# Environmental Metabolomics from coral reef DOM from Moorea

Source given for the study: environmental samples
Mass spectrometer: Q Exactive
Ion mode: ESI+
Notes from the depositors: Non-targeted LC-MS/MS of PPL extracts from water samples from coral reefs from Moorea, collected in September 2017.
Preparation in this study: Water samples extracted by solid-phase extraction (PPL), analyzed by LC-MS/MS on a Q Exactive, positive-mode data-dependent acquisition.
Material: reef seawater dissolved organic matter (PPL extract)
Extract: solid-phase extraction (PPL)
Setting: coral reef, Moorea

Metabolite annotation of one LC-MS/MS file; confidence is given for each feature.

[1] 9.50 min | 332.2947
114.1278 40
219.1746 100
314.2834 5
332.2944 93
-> The ion is C22H38NO+.
Annotated peaks: 332.2944 = C22H38NO+ (precursor) | 219.1746 = C15H23O+ | 114.1278 = C7H16N+

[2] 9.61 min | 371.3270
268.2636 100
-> The ion is C21H43N2O3+.
Annotated peaks: 268.2636 = C17H34NO+

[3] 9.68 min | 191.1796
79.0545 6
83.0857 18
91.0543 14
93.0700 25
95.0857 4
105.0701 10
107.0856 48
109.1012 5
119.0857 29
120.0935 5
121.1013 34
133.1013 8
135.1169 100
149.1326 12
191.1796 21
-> The ion is C14H23+.
Annotated peaks: 191.1796 = C14H23+ (precursor) | 149.1326 = C11H17+ | 135.1169 = C10H15+ | 133.1013 = C10H13+ | 121.1013 = C9H13+ | 119.0857 = C9H11+ | 109.1012 = C8H13+ | 107.0856 = C8H11+ | 105.0701 = C8H9+ | 95.0857 = C7H11+ | 93.0700 = C7H9+ | 91.0543 = C7H7+ | 83.0857 = C6H11+ | 79.0545 = C6H7+

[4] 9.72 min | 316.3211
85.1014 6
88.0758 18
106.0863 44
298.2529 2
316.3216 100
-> The ion is C19H42NO2+.
Annotated peaks: 316.3216 = C19H42NO2+ (precursor) | 85.1014 = C6H13+

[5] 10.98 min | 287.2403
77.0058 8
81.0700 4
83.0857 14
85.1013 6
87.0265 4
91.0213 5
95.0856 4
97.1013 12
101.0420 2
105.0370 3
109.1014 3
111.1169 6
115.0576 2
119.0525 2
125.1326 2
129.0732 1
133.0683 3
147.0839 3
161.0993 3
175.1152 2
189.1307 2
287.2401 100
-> Likely formula C17H34OS ([M+H]+, ion C17H35OS+).
Annotated peaks: 287.2401 = C17H35OS+ (precursor) | 189.1307 = C10H21OS+ | 175.1152 = C9H19OS+ | 161.0993 = C8H17OS+ | 147.0839 = C7H15OS+ | 133.0683 = C6H13OS+ | 129.0732 = C7H13S+ | 125.1326 = C9H17+ | 119.0525 = C5H11OS+ | 115.0576 = C6H11S+ | 111.1169 = C8H15+ | 109.1014 = C8H13+ | 105.0370 = C4H9OS+ | 101.0420 = C5H9S+ | 97.1013 = C7H13+ | 95.0856 = C7H11+ | 91.0213 = C3H7OS+ | 87.0265 = C4H7S+ | 85.1013 = C6H13+ | 83.0857 = C6H11+ | 81.0700 = C6H9+ | 77.0058 = C2H5OS+

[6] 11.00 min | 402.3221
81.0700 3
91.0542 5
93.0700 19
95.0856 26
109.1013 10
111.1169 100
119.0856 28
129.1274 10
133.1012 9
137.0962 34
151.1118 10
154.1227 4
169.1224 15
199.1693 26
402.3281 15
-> Best ion formula, uncertain: C22H44NO5+.
Annotated peaks: 199.1693 = C12H23O2+ | 169.1224 = C10H17O2+ | 154.1227 = C9H16NO+ | 151.1118 = C10H15O+ | 137.0962 = C9H13O+ | 133.1012 = C10H13+ | 129.1274 = C8H17O+ | 119.0856 = C9H11+ | 111.1169 = C8H15+ | 109.1013 = C8H13+ | 95.0856 = C7H11+ | 93.0700 = C7H9+ | 91.0542 = C7H7+

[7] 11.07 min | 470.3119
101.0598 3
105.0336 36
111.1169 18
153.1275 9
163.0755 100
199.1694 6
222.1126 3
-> Best ion formula, uncertain: C25H44NO7+. This ion alone may not settle the call.
Annotated peaks: 199.1694 = C12H23O2+ | 163.0755 = C10H11O2+ | 153.1275 = C10H17O+ | 111.1169 = C8H15+ | 105.0336 = C7H5O+

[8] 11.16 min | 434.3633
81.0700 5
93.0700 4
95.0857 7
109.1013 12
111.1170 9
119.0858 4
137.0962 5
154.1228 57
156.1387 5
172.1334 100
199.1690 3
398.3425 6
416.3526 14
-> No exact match. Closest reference: FA 18:2 amide of gamma-aminobutyric acid ([M+H]+ 366.3003), shifted by +68.0626 (+C5H8). Ion C27H48NO3+, neutral C27H47NO3. The scaffold is a hypothesis.
Annotated peaks: 172.1334 = C9H18NO2+ | 154.1228 = C9H16NO+ | 119.0858 = C9H11+ | 109.1013 = C8H13+ | 95.0857 = C7H11+ | 93.0700 = C7H9+ | 81.0700 = C6H9+

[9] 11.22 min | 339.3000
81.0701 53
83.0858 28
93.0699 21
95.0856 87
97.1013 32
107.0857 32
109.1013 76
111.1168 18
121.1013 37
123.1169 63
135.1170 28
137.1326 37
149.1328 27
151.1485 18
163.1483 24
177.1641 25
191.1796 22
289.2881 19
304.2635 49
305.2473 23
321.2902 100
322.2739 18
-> Likely formula C20H38N2O2 ([M+H]+, ion C20H39N2O2+).
Annotated peaks: 322.2739 = C20H36NO2+ | 321.2902 = C20H37N2O+ | 304.2635 = C20H34NO+ | 191.1796 = C14H23+ | 177.1641 = C13H21+ | 163.1483 = C12H19+ | 151.1485 = C11H19+ | 149.1328 = C11H17+ | 137.1326 = C10H17+ | 135.1170 = C10H15+ | 123.1169 = C9H15+ | 121.1013 = C9H13+ | 111.1168 = C8H15+ | 109.1013 = C8H13+ | 107.0857 = C8H11+ | 97.1013 = C7H13+ | 95.0856 = C7H11+ | 93.0699 = C7H9+ | 83.0858 = C6H11+ | 81.0701 = C6H9+

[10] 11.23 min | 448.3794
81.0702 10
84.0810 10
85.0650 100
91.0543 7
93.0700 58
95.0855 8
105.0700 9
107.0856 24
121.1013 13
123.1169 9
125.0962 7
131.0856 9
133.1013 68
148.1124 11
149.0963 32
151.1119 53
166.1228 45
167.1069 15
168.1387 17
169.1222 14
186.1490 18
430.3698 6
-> The ion is C28H50NO3+.
Annotated peaks: 430.3698 = C28H48NO2+ | 186.1490 = C10H20NO2+ | 169.1222 = C10H17O2+ | 168.1387 = C10H18NO+ | 167.1069 = C10H15O2+ | 166.1228 = C10H16NO+ | 151.1119 = C10H15O+ | 149.0963 = C10H13O+ | 148.1124 = C10H14N+ | 133.1013 = C10H13+ | 131.0856 = C10H11+ | 125.0962 = C8H13O+ | 123.1169 = C9H15+ | 121.1013 = C9H13+ | 107.0856 = C8H11+ | 105.0700 = C8H9+ | 95.0855 = C7H11+ | 93.0700 = C7H9+ | 91.0543 = C7H7+ | 85.0650 = C5H9O+ | 84.0810 = C5H10N+ | 81.0702 = C6H9+

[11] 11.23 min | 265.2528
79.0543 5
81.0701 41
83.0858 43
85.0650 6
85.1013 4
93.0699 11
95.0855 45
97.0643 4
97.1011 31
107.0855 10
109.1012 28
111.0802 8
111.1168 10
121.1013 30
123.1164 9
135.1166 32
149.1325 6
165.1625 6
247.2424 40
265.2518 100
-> The ion is C18H33O+.
Annotated peaks: 265.2518 = C18H33O+ (precursor) | 247.2424 = C18H31+ | 149.1325 = C11H17+ | 135.1166 = C10H15+ | 123.1164 = C9H15+ | 121.1013 = C9H13+ | 111.1168 = C8H15+ | 111.0802 = C7H11O+ | 109.1012 = C8H13+ | 107.0855 = C8H11+ | 97.1011 = C7H13+ | 97.0643 = C6H9O+ | 95.0855 = C7H11+ | 93.0699 = C7H9+ | 85.1013 = C6H13+ | 85.0650 = C5H9O+ | 83.0858 = C6H11+ | 81.0701 = C6H9+ | 79.0543 = C6H7+

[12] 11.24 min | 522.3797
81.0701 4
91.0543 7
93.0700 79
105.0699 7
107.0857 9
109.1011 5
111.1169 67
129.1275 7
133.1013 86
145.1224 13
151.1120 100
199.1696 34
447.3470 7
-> The ion is C30H52NO6+.
Annotated peaks: 447.3470 = C28H47O4+ | 199.1696 = C12H23O2+ | 151.1120 = C10H15O+ | 145.1224 = C8H17O2+ | 133.1013 = C10H13+ | 129.1275 = C8H17O+ | 111.1169 = C8H15+ | 109.1011 = C8H13+ | 107.0857 = C8H11+ | 105.0699 = C8H9+ | 93.0700 = C7H9+ | 91.0543 = C7H7+ | 81.0701 = C6H9+

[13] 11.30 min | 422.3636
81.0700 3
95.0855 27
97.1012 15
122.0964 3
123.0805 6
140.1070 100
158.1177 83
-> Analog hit: FA 18:1 amide of gamma-aminobutyric acid | [M+H]+ | delta +54.0470 | +C4H6. So [M+H]+ of C26H47NO3. The formula is firmer than the structure.
Annotated peaks: 158.1177 = C8H16NO2+ | 140.1070 = C8H14NO+ | 123.0805 = C8H11O+ | 97.1012 = C7H13+ | 95.0855 = C7H11+ | 81.0700 = C6H9+

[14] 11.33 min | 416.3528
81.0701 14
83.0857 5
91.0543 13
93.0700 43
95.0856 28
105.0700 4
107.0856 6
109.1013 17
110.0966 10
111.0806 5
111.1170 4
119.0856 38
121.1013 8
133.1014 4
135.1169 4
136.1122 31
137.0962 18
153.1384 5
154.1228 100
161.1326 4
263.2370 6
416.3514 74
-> The ion is C27H46NO2+.
Annotated peaks: 416.3514 = C27H46NO2+ (precursor) | 263.2370 = C18H31O+ | 154.1228 = C9H16NO+ | 137.0962 = C9H13O+ | 136.1122 = C9H14N+ | 135.1169 = C10H15+ | 121.1013 = C9H13+ | 119.0856 = C9H11+ | 111.1170 = C8H15+ | 111.0806 = C7H11O+ | 110.0966 = C7H12N+ | 109.1013 = C8H13+ | 107.0856 = C8H11+ | 105.0700 = C8H9+ | 95.0856 = C7H11+ | 93.0700 = C7H9+ | 91.0543 = C7H7+ | 83.0857 = C6H11+ | 81.0701 = C6H9+

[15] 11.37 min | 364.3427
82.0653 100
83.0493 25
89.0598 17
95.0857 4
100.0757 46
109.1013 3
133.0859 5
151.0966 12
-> The ion is C20H46NO4+.
Annotated peaks: 151.0966 = C6H15O4+ | 83.0493 = C5H7O+

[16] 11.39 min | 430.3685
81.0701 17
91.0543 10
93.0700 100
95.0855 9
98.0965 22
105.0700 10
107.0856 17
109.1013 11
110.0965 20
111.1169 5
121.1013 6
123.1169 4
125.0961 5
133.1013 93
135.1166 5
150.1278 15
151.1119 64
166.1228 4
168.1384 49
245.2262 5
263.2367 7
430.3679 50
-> The ion is C28H48NO2+.
Annotated peaks: 430.3679 = C28H48NO2+ (precursor) | 263.2367 = C18H31O+ | 245.2262 = C18H29+ | 168.1384 = C10H18NO+ | 151.1119 = C10H15O+ | 150.1278 = C10H16N+ | 135.1166 = C10H15+ | 133.1013 = C10H13+ | 125.0961 = C8H13O+ | 123.1169 = C9H15+ | 121.1013 = C9H13+ | 111.1169 = C8H15+ | 110.0965 = C7H12N+ | 109.1013 = C8H13+ | 107.0856 = C8H11+ | 105.0700 = C8H9+ | 98.0965 = C6H12N+ | 95.0855 = C7H11+ | 93.0700 = C7H9+ | 91.0543 = C7H7+ | 81.0701 = C6H9+

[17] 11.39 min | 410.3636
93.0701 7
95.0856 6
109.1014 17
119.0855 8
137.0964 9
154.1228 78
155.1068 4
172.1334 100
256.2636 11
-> Likely formula C25H47NO3 ([M+H]+, ion C25H48NO3+).
Ranked candidates for C25H47NO3 [M+H]+: CCCCCCCCCCCCCCCC(=O)NCC1(CC(=O)O)CCCCC1 (in silico), p=15% | 2-(hexadecanoylamino)-6-methyl-5-methylideneheptanoic acid, C=C(CCC(NC(=O)CCCCCCCCCCCCCCC)C(=O)O)C(C)C, p=5% | not listed, p=80%
Annotated peaks: 256.2636 = C16H34NO+ | 172.1334 = C9H18NO2+ | 155.1068 = C9H15O2+ | 154.1228 = C9H16NO+ | 137.0964 = C9H13O+ | 119.0855 = C9H11+ | 109.1014 = C8H13+ | 95.0856 = C7H11+ | 93.0701 = C7H9+

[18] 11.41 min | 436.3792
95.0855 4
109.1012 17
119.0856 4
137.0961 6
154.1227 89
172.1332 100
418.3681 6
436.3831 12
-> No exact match. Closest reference: FA 18:1 amide of gamma-aminobutyric acid ([M+H]+ 368.3159), shifted by +68.0626 (+C5H8). Ion C27H50NO3+, neutral C27H49NO3. The link is tentative.
Annotated peaks: 436.3831 = C27H50NO3+ (precursor) | 172.1332 = C9H18NO2+ | 154.1227 = C9H16NO+ | 137.0961 = C9H13O+ | 109.1012 = C8H13+ | 95.0855 = C7H11+

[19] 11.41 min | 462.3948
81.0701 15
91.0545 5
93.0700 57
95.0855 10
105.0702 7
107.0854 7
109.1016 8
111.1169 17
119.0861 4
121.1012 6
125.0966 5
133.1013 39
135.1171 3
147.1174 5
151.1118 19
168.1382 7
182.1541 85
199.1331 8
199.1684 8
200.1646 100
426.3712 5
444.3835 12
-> Likely formula C29H51NO3 ([M+H]+, ion C29H52NO3+).
Annotated peaks: 444.3835 = C29H50NO2+ | 200.1646 = C11H22NO2+ | 199.1331 = C11H19O3+ | 182.1541 = C11H20NO+ | 168.1382 = C10H18NO+ | 151.1118 = C10H15O+ | 147.1174 = C11H15+ | 133.1013 = C10H13+ | 125.0966 = C8H13O+ | 121.1012 = C9H13+ | 119.0861 = C9H11+ | 111.1169 = C8H15+ | 109.1016 = C8H13+ | 107.0854 = C8H11+ | 105.0702 = C8H9+ | 95.0855 = C7H11+ | 93.0700 = C7H9+ | 91.0545 = C7H7+ | 81.0701 = C6H9+

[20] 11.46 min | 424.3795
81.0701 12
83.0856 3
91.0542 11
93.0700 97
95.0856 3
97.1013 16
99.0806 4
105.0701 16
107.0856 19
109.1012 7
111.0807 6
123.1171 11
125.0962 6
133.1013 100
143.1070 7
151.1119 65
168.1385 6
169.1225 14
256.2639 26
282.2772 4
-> Best ion formula, uncertain: C26H50NO3+.
Annotated peaks: 256.2639 = C16H34NO+ | 169.1225 = C10H17O2+ | 168.1385 = C10H18NO+ | 151.1119 = C10H15O+ | 143.1070 = C8H15O2+ | 133.1013 = C10H13+ | 125.0962 = C8H13O+ | 123.1171 = C9H15+ | 111.0807 = C7H11O+ | 109.1012 = C8H13+ | 107.0856 = C8H11+ | 105.0701 = C8H9+ | 97.1013 = C7H13+ | 93.0700 = C7H9+ | 91.0542 = C7H7+ | 81.0701 = C6H9+

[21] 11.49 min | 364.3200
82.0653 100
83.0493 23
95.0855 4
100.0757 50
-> The ion is C23H42NO2+.
Annotated peaks: 100.0757 = C5H10NO+ | 83.0493 = C5H7O+ | 82.0653 = C5H8N+

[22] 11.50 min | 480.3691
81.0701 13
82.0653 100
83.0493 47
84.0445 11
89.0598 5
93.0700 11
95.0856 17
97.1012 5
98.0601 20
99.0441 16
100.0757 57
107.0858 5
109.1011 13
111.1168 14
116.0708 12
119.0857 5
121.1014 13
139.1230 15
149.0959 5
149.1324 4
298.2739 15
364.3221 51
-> The ion is best explained as C28H50NO5+.
Annotated peaks: 364.3221 = C23H42NO2+ | 298.2739 = C18H36NO2+ | 149.1324 = C11H17+ | 149.0959 = C10H13O+ | 121.1014 = C9H13+ | 119.0857 = C9H11+ | 116.0708 = C5H10NO2+ | 111.1168 = C8H15+ | 109.1011 = C8H13+ | 107.0858 = C8H11+ | 100.0757 = C5H10NO+ | 99.0441 = C5H7O2+ | 98.0601 = C5H8NO+ | 97.1012 = C7H13+ | 95.0856 = C7H11+ | 93.0700 = C7H9+ | 84.0445 = C4H6NO+ | 83.0493 = C5H7O+ | 82.0653 = C5H8N+ | 81.0701 = C6H9+

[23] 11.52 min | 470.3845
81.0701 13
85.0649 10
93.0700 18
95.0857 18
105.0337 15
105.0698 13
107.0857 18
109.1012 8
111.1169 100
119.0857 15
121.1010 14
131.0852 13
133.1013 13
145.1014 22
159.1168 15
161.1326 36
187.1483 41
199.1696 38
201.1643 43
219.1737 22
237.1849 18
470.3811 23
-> The ion is C27H52NO5+.
Annotated peaks: 470.3811 = C27H52NO5+ (precursor) | 237.1849 = C15H25O2+ | 219.1737 = C15H23O+ | 201.1643 = C15H21+ | 199.1696 = C12H23O2+ | 187.1483 = C14H19+ | 161.1326 = C12H17+ | 159.1168 = C12H15+ | 145.1014 = C11H13+ | 133.1013 = C10H13+ | 131.0852 = C10H11+ | 121.1010 = C9H13+ | 119.0857 = C9H11+ | 111.1169 = C8H15+ | 109.1012 = C8H13+ | 107.0857 = C8H11+ | 105.0698 = C8H9+ | 105.0337 = C7H5O+ | 95.0857 = C7H11+ | 93.0700 = C7H9+ | 85.0649 = C5H9O+ | 81.0701 = C6H9+

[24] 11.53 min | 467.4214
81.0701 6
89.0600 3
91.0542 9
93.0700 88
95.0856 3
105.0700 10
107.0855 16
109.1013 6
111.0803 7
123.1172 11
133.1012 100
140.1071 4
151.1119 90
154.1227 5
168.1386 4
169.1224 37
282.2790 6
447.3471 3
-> The ion is C28H55N2O3+. This ion alone may not settle the call.
Annotated peaks: 282.2790 = C18H36NO+ | 169.1224 = C10H17O2+ | 168.1386 = C10H18NO+ | 154.1227 = C9H16NO+ | 151.1119 = C10H15O+ | 140.1071 = C8H14NO+ | 133.1012 = C10H13+ | 123.1172 = C9H15+ | 111.0803 = C7H11O+ | 109.1013 = C8H13+ | 107.0855 = C8H11+ | 105.0700 = C8H9+ | 93.0700 = C7H9+ | 91.0542 = C7H7+ | 81.0701 = C6H9+

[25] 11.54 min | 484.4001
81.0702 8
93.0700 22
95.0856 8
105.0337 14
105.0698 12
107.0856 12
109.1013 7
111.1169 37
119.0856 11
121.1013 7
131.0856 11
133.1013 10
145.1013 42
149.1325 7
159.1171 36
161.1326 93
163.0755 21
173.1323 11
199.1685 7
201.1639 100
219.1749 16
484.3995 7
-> Best ion formula, uncertain: C28H54NO5+.
Annotated peaks: 484.3995 = C28H54NO5+ (precursor) | 219.1749 = C15H23O+ | 201.1639 = C15H21+ | 173.1323 = C13H17+ | 163.0755 = C10H11O2+ | 161.1326 = C12H17+ | 159.1171 = C12H15+ | 149.1325 = C11H17+ | 145.1013 = C11H13+ | 133.1013 = C10H13+ | 131.0856 = C10H11+ | 121.1013 = C9H13+ | 119.0856 = C9H11+ | 111.1169 = C8H15+ | 109.1013 = C8H13+ | 107.0856 = C8H11+ | 105.0698 = C8H9+ | 105.0337 = C7H5O+ | 95.0856 = C7H11+ | 93.0700 = C7H9+ | 81.0702 = C6H9+
